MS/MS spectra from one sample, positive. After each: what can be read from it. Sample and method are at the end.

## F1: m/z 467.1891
# Major [>15%]
305.136 [C15H22NaO5+ (C6H10O5 lost)] 306.139 467.189 [C21H32NaO10+ (precursor)]
# Minor [<15%]
185.041 287.125 [C15H20NaO4+ (C6H12O6 lost)]
Call: C21H32NaO10+; most likely C21H32O10 as [M+Na]+. No structure assigned. Elutes at 1.5 min.

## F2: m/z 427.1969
# Major [>15%]
135.081 [C9H11O+] 161.095 [C11H13O+] 175.074 175.111 [C12H15O+] 187.112 [C13H15O+] 201.127 [C14H17O+] 203.106 [C13H15O2+] 229.122 [C15H17O2+ (C6H14O7 lost)] 247.132 265.143 [C15H21O4+ (C6H10O5 lost)] 266.145
# Minor [<15%]
119.084 121.066 [C8H9O+] 131.085 [C10H11+] 145.101 [C11H13+] 147.080 [C10H11O+] 157.101 [C12H13+] 159.081 [C11H11O+] 159.117 [C12H15+] 165.091 [C10H13O2+] 172.087 173.094 189.091 [C12H13O2+] 193.086 [C11H13O3+] 211.111 217.122 [C14H17O2+] 219.136 235.133 [C14H19O3+ (C7H12O6 lost)]
Call: C21H31O9+; most likely C21H30O9 as [M+H]+. No structure assigned. Elutes at 1.9 min.

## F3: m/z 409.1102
# Major [>15%]
323.108 365.121 [C16H22NaO8+ (CO2 lost)] 409.110 [C17H22NaO10+ (precursor)]
# Minor [<15%]
227.055 [C10H11O6+ (C7H11NaO4 lost)] 237.024 [C7H9O9+ (C10H13NaO lost)] 271.044 [C9H12NaO8+ (C8H10O2 lost)] 324.119 366.122
Call: C17H22NaO10+; most likely C17H22O10 as [M+Na]+. No structure assigned. Elutes at 2.8 min.
Possible structures for C17H22O10 [M+Na]+ (probability): COc1cc(C)ccc1OC1OC(COC(=O)CC(=O)O)C(O)C(O)C1O (in silico): 0.08; O=C(O)CC(=O)OCC1OC(OCCc2ccc(O)cc2)C(O)C(O)C1O: 0.04; other: 0.88

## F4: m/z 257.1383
# Major [>15%]
105.070 [C8H9+ (C5H12O5 lost)] 133.065 [C9H9O+ (C4H12O4 lost)] 137.059 [C8H9O2+ (C5H12O3 lost)]
# Minor [<15%]
79.056 107.048 115.055 122.036 131.049 134.065 138.065 150.068 163.070 165.092 [C10H13O2+ (C3H8O3 lost)]
Call: C13H21O5+; most likely C13H20O5 as [M+H]+. No structure assigned. Elutes at 3.0 min.
Possible structures for C13H20O5 [M+H]+ (probability): 2-[4-(3-Hydroxypropyl)-2-methoxyphenoxy]-1,3-propanediol, COc1cc(CCCO)ccc1OC(CO)CO: 0.50; other: 0.50

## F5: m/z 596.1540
# Major [>15%]
130.050 [C5H8NO3+] 139.039 [C7H7O3+] 183.011 [C8H7O3S+] 209.027 [C10H9O3S+] 226.053 [C10H12NO3S+] 282.043 303.032 312.054 329.080 [C13H17N2O6S+] 383.090 [C16H19N2O7S+] 458.123 [C18H24N3O9S+ (C7H6O3 lost)] 521.124 [C23H25N2O10S+ (C2H5NO2 lost)]
# Minor [<15%]
131.053 155.015 163.039 [C9H7O3+] 179.016 [C9H7O2S+] 281.058 313.057 330.083 331.079 [C12H15N2O9+] 346.074 347.061 [C13H15O11+] 384.093 449.100 [C23H17N2O8+ (C2H13NO4S lost)] 459.125 503.115 [C23H23N2O9S+ (C2H7NO3 lost)] 522.124 596.155 [C25H30N3O12S+ (precursor)]
Call: C25H30N3O12S+; most likely C25H29N3O12S as [M+H]+. No structure assigned. Elutes at 3.0 min.
Possible structures for C25H29N3O12S [M+H]+ (probability): NC(CCC(=O)NC(CSc1cc(C2Oc3cc(O)cc(O)c3CC2O)cc(O)c1O)C(=O)NCC(=O)O)C(=O)O (in silico): 0.08; NC(CCC(=O)NC(CSc1c(C2Oc3cc(O)cc(O)c3CC2O)ccc(O)c1O)C(=O)NCC(=O)O)C(=O)O (in silico): 0.07; other: 0.85

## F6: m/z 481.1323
# Major [>15%]
232.071 [C11H13NaO4+•] 233.078 395.130 437.143 [C19H26NaO10+ (CO2 lost)] 438.146 481.133 [C20H26NaO12+ (precursor)]
# Minor [<15%]
126.999 133.064 [C9H9O+] 161.061 [C10H9O2+] 185.042 193.087 [C11H13O3+] 201.007 215.066 217.047 [C10H10NaO4+] 219.020 227.053 [C8H12NaO6+] 234.083 251.089 271.043 [C9H12NaO8+] 272.045 377.122 396.133 439.151
Call: C20H26NaO12+; most likely C20H26O12 as [M+Na]+. No structure assigned. Class: Organooxygen compounds. Elutes at 3.3 min.
Possible structures for C20H26O12 [M+Na]+ (probability): COc1cc(C=CCO)cc(OC)c1OC1OC(COC(=O)CC(=O)O)C(O)C(O)C1O (in silico): 0.20; other: 0.80

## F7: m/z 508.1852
# Major [>15%]
107.086 [C8H11+] 122.027 [C3H8NO2S+] 133.101 [C10H13+] 135.116 [C10H15+] 161.096 [C11H13O+] 163.112 [C11H15O+] 189.094 207.102 [C12H15O3+] 208.106 225.112 [C12H17O4+] 346.131 [C18H20NO6+ (C3H14O5S lost)]
# Minor [<15%]
93.070 [C7H9+] 105.000 [C3H5O2S+] 111.045 [C6H7O2+] 113.059 [C6H9O2+] 125.059 [C7H9O2+] 127.040 [C6H7O3+] 136.121 143.085 [C11H11+] 145.101 [C11H13+] 147.080 [C10H11O+] 153.127 [C10H17O+] 162.099 179.106 181.121 226.122 328.122 [C15H22NO5S+ (C6H12O6 lost)] 347.136
Call: C21H34NO11S+; most likely C21H33NO11S as [M+H]+. No structure assigned. Elutes at 3.3 min.

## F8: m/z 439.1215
# Major [>15%]
353.122 [C15H22NaO8+ (C3H2O3 lost)] 395.132 [C17H24NaO9+ (CO2 lost)] 439.121 [C18H24NaO11+ (precursor)]
# Minor [<15%]
123.083 133.103 151.078 153.124 177.054 [C10H9O3+] 193.049 219.017 369.081 377.120 [C17H22NaO8+ (CH2O3 lost)] 387.098 396.134
Call: Ion formula C18H24NaO11+; adduct and structure open. Elutes at 3.3 min.

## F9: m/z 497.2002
# Major [>15%]
289.053 [C9H14NaO9+] 435.194 453.210 [C21H34NaO9+ (CO2 lost)] 479.188 [C22H32NaO10+ (H2O lost)] 480.193 497.200 [C22H34NaO11+ (precursor)]
# Minor [<15%]
121.101 [C9H13+] 123.043 127.037 [C4H8NaO3+] 136.062 147.116 [C11H15+] 173.062 173.131 203.052 [C6H12NaO6+] 231.137 245.062 247.064 249.074 [C11H14NaO5+] 255.021 271.042 [C9H12NaO8+] 290.054 393.188 [C19H30NaO7+ (C3H4O4 lost)] 395.173 411.203 [C21H31O8+ (CH3NaO3 lost)] 436.205 454.213 461.175
Call: C22H34NaO11+; most likely C22H34O11 as [M+Na]+. No structure assigned. Elutes at 3.4 min.

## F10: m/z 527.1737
# Major [>15%]
441.173 [C19H30NaO10+ (C3H2O3 lost)] 483.184 [C21H32NaO11+ (CO2 lost)] 484.187 527.174 [C22H32NaO13+ (precursor)]
# Minor [<15%]
204.076 271.041 279.121 [C13H20NaO5+] 307.115 [C14H20NaO6+] 442.176 485.188
Call: C22H32NaO13+; most likely C22H32O13 as [M+Na]+. No structure assigned. Elutes at 3.4 min.

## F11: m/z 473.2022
# Major [>15%]
95.086 [C7H11+] 119.085 [C9H11+] 123.080 [C8H11O+] 127.038 [C6H7O3+] 135.117 [C10H15+] 149.096 [C10H13O+] 161.132 [C12H17+] 165.128 [C11H17O+] 189.127 [C13H17O+] 207.138 [C13H19O2+]
# Minor [<15%]
85.030 85.066 107.086 [C8H11+] 113.060 [C6H9O2+] 121.102 [C9H13+] 123.116 [C9H15+] 124.083 137.096 [C9H13O+] 145.049 [C6H9O4+] 147.117 [C11H15+] 150.099 151.075 [C9H11O2+] 151.149 [C11H19+] 159.029 [C6H7O5+] 163.113 [C11H15O+] 179.142 208.142 223.059
Call: Ion formula C22H33O11+; adduct and structure open. Elutes at 3.6 min.

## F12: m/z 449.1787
# Major [>15%]
287.125 [C15H20NaO4+ (C6H10O5 lost)] 288.128 449.179 [C21H30NaO9+ (precursor)]
Call: C21H30NaO9+; most likely C21H30O9 as [M+Na]+. No structure assigned. Elutes at 3.8 min.

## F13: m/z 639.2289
# Major [>15%]
163.039 [C9H7O3+] 167.070 [C9H11O3+] 189.055 [C11H9O3+] 193.086 [C11H13O3+] 211.097 [C11H15O4+] 221.081 [C12H13O4+]
# Minor [<15%]
109.030 127.039 [C6H7O3+] 133.063 161.059 [C10H9O2+] 163.075 [C10H11O2+] 165.092 179.071 [C10H11O3+] 181.086 [C10H13O3+] 194.089 195.064 195.101 [C11H15O3+] 197.118 [C11H17O3+] 207.064 212.101 222.083 227.070 233.081 [C13H13O4+] 259.095 263.090 287.095 305.102 [C16H17O6+] 409.111
Call: Ion formula C30H39O15+; adduct and structure open. Elutes at 3.8 min.

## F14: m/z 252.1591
# Major [>15%]
121.065 [C8H9O+ (C6H13NO2 lost)] 153.042 [C7H7NO3+•] 208.097 [C11H14NO3+ (C3H8 lost)]
# Minor [<15%]
91.057 93.072 98.978 103.055 [C8H7+ (C6H15NO3 lost)] 122.067 124.040 [C6H6NO2+ (C8H16O lost)] 136.040 [C7H6NO2+ (C7H16O lost)] 154.049 164.033 164.069 190.084 209.096
Call: C14H22NO3+; most likely C14H21NO3 as [M+H]+. No structure assigned. Elutes at 4.0 min.

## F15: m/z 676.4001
# Major [>15%]
104.108 [C5H14NO+] 184.073 [C5H15NO4P+] 514.351 676.402 [C37H59NO8P+ (precursor)]
# Minor [<15%]
185.076 496.348 497.266 512.336 515.357 673.302 674.390
Call: Formula only (level 4): ion C37H59NO8P+; adduct uncertain. Elutes at 4.1 min.

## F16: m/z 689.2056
# Major [>15%]
645.216 [C30H38NaO14+ (CO2 lost)] 689.205 [C31H38NaO16+ (precursor)]
# Minor [<15%]
167.032 167.068 184.074 205.087 [C12H13O3+] 227.052 [C8H12NaO6+] 271.043 [C9H12NaO8+] 381.110 440.142 441.151 [C22H26NaO8+] 442.154 475.129 585.196 603.203 604.204 619.170 646.220 647.230
Call: C31H38NaO16+; most likely C31H38O16 as [M+Na]+. No structure assigned. Elutes at 4.2 min.

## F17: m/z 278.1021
# Major [>15%]
121.065 [C8H9O+ (C6H7NO4 lost)]
# Minor [<15%]
91.056 93.070 [C7H9+ (C7H7NO5 lost)] 103.054 [C8H7+ (C6H9NO5 lost)] 122.069
Call: Tentative composition C14H16NO5+. Elutes at 4.2 min.

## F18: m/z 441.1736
# Major [>15%]
289.053 [C9H14NaO9+ (C10H16O lost)] 355.172 [C16H28NaO7+ (C3H2O3 lost)] 397.183 [C18H30NaO8+ (CO2 lost)] 398.187 441.172 [C19H30NaO10+ (precursor)]
# Minor [<15%]
140.071 184.073 193.117 245.068 356.176 399.189 439.239
Call: C19H30NaO10+; most likely C19H30O10 as [M+Na]+. No structure assigned. Elutes at 4.3 min.

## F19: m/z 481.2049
# Major [>15%]
395.205 [C19H32NaO7+ (C3H2O3 lost)] 437.214 [C21H34NaO8+ (CO2 lost)] 438.218 481.204 [C22H34NaO10+ (precursor)]
# Minor [<15%]
184.075 227.052 233.151 271.043 [C9H12NaO8+] 275.158 377.191 396.207 411.167 [C20H27O9+ (C2H7NaO lost)] 419.205 [C21H32NaO7+ (CH2O3 lost)] 429.171 437.147 439.220 479.191 479.224
Call: C22H34NaO10+; most likely C22H34O10 as [M+Na]+. No structure assigned. Elutes at 4.3 min.

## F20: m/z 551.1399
# Major [>15%]
153.018 [C7H5O4+] 177.054 [C10H9O3+] 303.086 [C16H15O6+] 304.091
# Minor [<15%]
151.075 [C9H11O2+] 154.020 171.032 179.034 [C9H7O4+] 301.068
Call: C25H27O14+; most likely C25H26O14 as [M+H]+. No structure assigned. Elutes at 4.4 min.
Possible structures for C25H26O14 [M+H]+ (probability): COc1ccc(C2CC(=O)c3c(O)cc(OC4OC(COC(=O)CC(=O)O)C(O)C(O)C4O)cc3O2)cc1O (in silico): 0.19; other: 0.81

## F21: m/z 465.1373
# Major [>15%]
216.075 [C11H13NaO3+•] 217.083 379.137 [C17H24NaO8+ (C3H2O3 lost)] 421.147 [C19H26NaO9+ (CO2 lost)] 422.150 465.138 [C20H26NaO11+ (precursor)]
# Minor [<15%]
201.051 205.085 218.083 227.053 [C8H12NaO6+] 228.055 271.041 272.052 361.121 380.138 413.121 423.152 434.117
Call: C20H26NaO11+; most likely C20H26O11 as [M+Na]+. No structure assigned. Elutes at 4.5 min.
Possible structures for C20H26O11 [M+Na]+ (probability): CC=Cc1cc(OC)c(OC2OC(COC(=O)CC(=O)O)C(O)C(O)C2O)c(OC)c1 (in silico): 0.18; other: 0.82

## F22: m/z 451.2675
# Major [>15%]
349.235 [C19H34NaO4+ (C4H6O3 lost)] 451.266 [C23H40NaO7+ (precursor)]
# Minor [<15%]
350.239 373.238 [C23H33O4+ (H7NaO3 lost)] 374.235 391.245 [C21H36NaO5+ (C2H4O2 lost)] 392.253
Call: C23H40NaO7+; most likely C23H40O7 as [M+Na]+. No structure assigned. Elutes at 5.2 min.

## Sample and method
Source given for the study: food metagenome
Acquired on: maXis
Method: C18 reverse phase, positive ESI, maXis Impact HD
Extract: ethanol-water
Material: food
Dataset: GFOP - Food - Plate1-26;28
MassIVE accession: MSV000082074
